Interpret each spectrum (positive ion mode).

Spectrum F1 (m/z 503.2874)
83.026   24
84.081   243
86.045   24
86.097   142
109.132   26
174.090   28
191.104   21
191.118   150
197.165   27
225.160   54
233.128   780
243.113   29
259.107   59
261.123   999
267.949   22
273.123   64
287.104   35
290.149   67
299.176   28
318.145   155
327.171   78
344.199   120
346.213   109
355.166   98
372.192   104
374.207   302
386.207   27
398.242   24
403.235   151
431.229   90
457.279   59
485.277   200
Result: C26H39N4O6+; most likely C26H38N4O6 as [M+H]+. No structure assigned. Confidence 0.91. Elutes at 6.1 min.
Peaks:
  84.081: C5H10N+
  86.097: C5H12N+
  191.118: C11H15N2O+
  225.160: C12H21N2O2+
  233.128: C13H17N2O2+
  259.107: C14H15N2O3+
  261.123: C14H17N2O3+
  273.123: C15H17N2O3+
  290.149: C15H20N3O3+
  318.145: C16H20N3O4+
  327.171: C19H23N2O3+
  346.213: C19H28N3O3+
  355.166: C20H23N2O4+
  372.192: C20H26N3O4+
  374.207: C20H28N3O4+
  403.235: C21H31N4O4+
  431.229: C22H31N4O5+
  457.279: C25H37N4O4+
  485.277: C26H37N4O5+

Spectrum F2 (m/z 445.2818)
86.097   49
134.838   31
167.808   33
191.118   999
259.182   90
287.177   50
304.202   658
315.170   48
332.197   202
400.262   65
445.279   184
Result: C24H37N4O4+; most likely C24H36N4O4 as [M+H]+. No structure assigned. Confidence 0.99. Elutes at 5.4 min.
Peaks:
  86.097: C5H12N+
  191.118: C11H15N2O+
  259.182: C16H23N2O+
  287.177: C17H23N2O2+
  304.202: C17H26N3O2+
  315.170: C18H23N2O3+
  332.197: C18H26N3O3+
  445.279: precursor

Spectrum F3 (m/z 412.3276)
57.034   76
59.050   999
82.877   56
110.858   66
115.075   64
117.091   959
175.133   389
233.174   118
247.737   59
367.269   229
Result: C20H46NO7+; most likely C20H42O7 as [M+NH4]+. No structure assigned. Confidence 0.97. Elutes at 5.7 min.
Structure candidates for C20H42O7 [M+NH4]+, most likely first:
  CCOC(C)COC(C)COC(C)COC(C)COC(C)COC(C)CO: 24%
  CCOCC(C)OCC(C)OCC(C)OCC(C)OCC(C)OCC(C)O: 20%
  not listed: 56%
Peaks:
  57.034: C3H5O+
  59.050: C3H7O+
  115.075: C6H11O2+
  117.091: C6H13O2+
  175.133: C9H19O3+
  367.269: C18H39O7+

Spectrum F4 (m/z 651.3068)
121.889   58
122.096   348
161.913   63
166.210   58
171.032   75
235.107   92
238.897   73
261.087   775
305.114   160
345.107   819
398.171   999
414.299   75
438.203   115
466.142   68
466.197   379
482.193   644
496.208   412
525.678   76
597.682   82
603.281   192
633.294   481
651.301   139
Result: Level 4: C37H44F2N2O4S | [M+H]+. Elutes at 5.5 min.
Peaks:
  122.096: C8H12N+
  398.171: C27H22F2N+
  438.203: C30H26F2N+
  603.281: C36H42FNO4S+•
  633.294: C37H43F2N2O3S+
  651.301: precursor

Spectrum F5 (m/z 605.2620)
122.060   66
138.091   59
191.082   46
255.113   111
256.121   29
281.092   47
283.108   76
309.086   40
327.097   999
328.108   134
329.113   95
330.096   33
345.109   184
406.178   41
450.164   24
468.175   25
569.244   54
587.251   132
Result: C32H37N4O8+; most likely C32H36N4O8 as [M+H]+. No structure assigned. Class: Tetrapyrroles and derivatives. Confidence 0.97. Elutes at 5.3 min.
Peaks:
  122.060: C7H8NO+
  138.091: C8H12NO+
  191.082: C10H11N2O2+
  255.113: C15H15N2O2+
  281.092: C16H13N2O3+
  283.108: C16H15N2O3+
  327.097: C17H15N2O5+
  328.108: C20H14N3O2+
  329.113: C17H17N2O5+
  345.109: C17H17N2O6+
  406.178: C23H24N3O4+
  587.251: C32H35N4O7+

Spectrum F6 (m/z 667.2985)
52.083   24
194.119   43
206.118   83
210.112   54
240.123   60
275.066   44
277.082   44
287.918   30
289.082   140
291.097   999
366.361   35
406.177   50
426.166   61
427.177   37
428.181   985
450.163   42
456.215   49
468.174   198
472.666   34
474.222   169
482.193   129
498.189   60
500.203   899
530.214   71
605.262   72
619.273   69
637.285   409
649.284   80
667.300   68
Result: Unknown. Elutes at 5.8 min.

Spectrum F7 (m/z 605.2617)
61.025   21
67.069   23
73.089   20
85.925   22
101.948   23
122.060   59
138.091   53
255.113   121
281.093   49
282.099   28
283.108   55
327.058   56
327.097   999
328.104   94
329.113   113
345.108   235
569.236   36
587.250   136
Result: C32H37N4O8+; most likely C32H36N4O8 as [M+H]+. No structure assigned. Class: Tetrapyrroles and derivatives. Confidence 0.96. Elutes at 5.3 min.
Peaks:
  122.060: C7H8NO+
  138.091: C8H12NO+
  255.113: C15H15N2O2+
  281.093: C16H13N2O3+
  283.108: C16H15N2O3+
  327.058: C11H11N4O8+
  327.097: C17H15N2O5+
  328.104: C14H18NO8+
  329.113: C17H17N2O5+
  345.108: C17H17N2O6+
  587.250: C32H35N4O7+

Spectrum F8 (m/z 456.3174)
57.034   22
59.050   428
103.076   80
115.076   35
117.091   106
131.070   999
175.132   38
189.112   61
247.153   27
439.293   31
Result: C21H46NO9+; most likely C21H42O9 as [M+NH4]+. No structure assigned. Class: Organooxygen compounds. Confidence 0.99. Elutes at 6.2 min.
Structure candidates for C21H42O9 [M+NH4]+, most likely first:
  CC(O)COC(C)COC(C)COC(C)COC(C)COC(C)COC(C)C(=O)O (in silico): 15%
  CC(O)COC(C)COC(C)COC(C)COC(C)COC(C)COCCC(=O)O: 5%
  not listed: 80%
Peaks:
  59.050: C3H7O+
  103.076: C5H11O2+
  117.091: C6H13O2+
  131.070: C6H11O3+
  189.112: C9H17O4+

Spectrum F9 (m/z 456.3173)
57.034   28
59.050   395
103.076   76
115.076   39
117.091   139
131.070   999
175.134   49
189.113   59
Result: C21H46NO9+; most likely C21H42O9 as [M+NH4]+. No structure assigned. Class: Organooxygen compounds. Confidence 0.99. Elutes at 6.2 min.
Structure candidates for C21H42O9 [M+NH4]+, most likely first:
  CC(O)COC(C)COC(C)COC(C)COC(C)COC(C)COC(C)C(=O)O (in silico): 15%
  CC(O)COC(C)COC(C)COC(C)COC(C)COC(C)COCCC(=O)O: 5%
  not listed: 80%
Peaks:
  59.050: C3H7O+
  103.076: C5H11O2+
  117.091: C6H13O2+
  131.070: C6H11O3+
  175.134: C9H19O3+
  189.113: C9H17O4+

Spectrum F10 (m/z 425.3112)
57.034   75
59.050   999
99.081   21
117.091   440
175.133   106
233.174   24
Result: Putatively PPG (7) (C21H44O8, [M+H]+): CC(O)COC(C)COC(C)COC(C)COC(C)COC(C)COC(C)CO. Class: Organooxygen compounds. Elutes at 6.2 min.
Peaks:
  57.034: C3H5O+
  59.050: C3H7O+
  99.081: C6H11O+
  117.091: C6H13O2+
  175.133: C9H19O3+
  233.174: C12H25O4+

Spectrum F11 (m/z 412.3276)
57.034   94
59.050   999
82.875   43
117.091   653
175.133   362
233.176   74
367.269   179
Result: C20H46NO7+; most likely C20H42O7 as [M+NH4]+. No structure assigned. Class: Organooxygen compounds. Confidence 0.97. Elutes at 5.7 min.
Structure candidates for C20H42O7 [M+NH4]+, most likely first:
  CCOC(C)COC(C)COC(C)COC(C)COC(C)COC(C)CO: 24%
  CCOCC(C)OCC(C)OCC(C)OCC(C)OCC(C)OCC(C)O: 20%
  not listed: 56%
Peaks:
  57.034: C3H5O+
  59.050: C3H7O+
  117.091: C6H13O2+
  175.133: C9H19O3+
  367.269: C18H39O7+

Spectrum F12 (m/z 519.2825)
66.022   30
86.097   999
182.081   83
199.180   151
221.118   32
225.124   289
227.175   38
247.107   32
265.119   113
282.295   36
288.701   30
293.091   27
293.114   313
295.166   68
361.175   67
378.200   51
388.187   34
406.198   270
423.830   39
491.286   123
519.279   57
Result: C26H39N4O7+; most likely C26H38N4O7 as [M+H]+. No structure assigned. Confidence 0.94. Elutes at 5.5 min.
Peaks:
  86.097: C5H12N+
  182.081: C9H12NO3+
  199.180: C11H23N2O+
  225.124: C11H17N2O3+
  265.119: C13H17N2O4+
  293.114: C14H17N2O5+
  295.166: C15H23N2O4+
  361.175: C19H25N2O5+
  406.198: C20H28N3O6+
  491.286: C25H39N4O6+
  519.279: precursor

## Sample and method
Organism or sample type: Selaginella kraussiana
Acquired on: Orbitrap Fusion
Study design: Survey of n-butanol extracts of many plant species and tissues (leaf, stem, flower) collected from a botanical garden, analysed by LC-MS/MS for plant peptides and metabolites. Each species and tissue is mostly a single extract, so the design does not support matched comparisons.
Material: leaf
Setting: botanical garden, adult live plants
Dataset: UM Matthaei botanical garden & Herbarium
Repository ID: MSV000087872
